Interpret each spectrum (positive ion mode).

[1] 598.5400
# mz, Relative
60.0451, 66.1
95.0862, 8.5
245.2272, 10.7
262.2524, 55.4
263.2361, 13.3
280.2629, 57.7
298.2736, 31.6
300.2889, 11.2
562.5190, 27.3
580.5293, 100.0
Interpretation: The ion is C36H72NO5+. (p = 1.00). Eluted at 453 s.
Peaks:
- 580.5293 = C36H70NO4+
- 562.5190 = C36H68NO3+
- 300.2889 = C18H38NO2+
- 298.2736 = C18H36NO2+
- 280.2629 = C18H34NO+
- 263.2361 = C18H31O+
- 262.2524 = C18H32N+
- 245.2272 = C18H29+
- 95.0862 = C7H11+
- 60.0451 = C2H6NO+

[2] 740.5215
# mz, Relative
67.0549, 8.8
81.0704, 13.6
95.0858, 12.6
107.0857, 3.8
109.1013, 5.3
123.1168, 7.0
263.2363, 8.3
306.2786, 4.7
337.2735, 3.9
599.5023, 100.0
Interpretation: Level 3: PE 36:4 | C41H74NO8P | [M+H]+. Eluted at 455 s.
Peaks:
- 599.5023 = C39H67O4+
- 306.2786 = C20H36NO+
- 263.2363 = C18H31O+
- 123.1168 = C9H15+
- 109.1013 = C8H13+
- 95.0858 = C7H11+
- 81.0704 = C6H9+
- 67.0549 = C5H7+

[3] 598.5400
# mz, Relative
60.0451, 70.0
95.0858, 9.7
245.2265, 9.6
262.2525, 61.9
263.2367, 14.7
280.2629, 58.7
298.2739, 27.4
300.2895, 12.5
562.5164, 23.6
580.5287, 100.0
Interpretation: The ion is C36H72NO5+. (p = 1.00). Eluted at 455 s.
Peaks:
- 580.5287 = C36H70NO4+
- 300.2895 = C18H38NO2+
- 298.2739 = C18H36NO2+
- 280.2629 = C18H34NO+
- 263.2367 = C18H31O+
- 262.2525 = C18H32N+
- 245.2265 = C18H29+
- 95.0858 = C7H11+
- 60.0451 = C2H6NO+

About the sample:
Source: Albuca bracteata
MS platform: Orbitrap Fusion
Setting: botanical garden, adult live plants
Material: flower
Project: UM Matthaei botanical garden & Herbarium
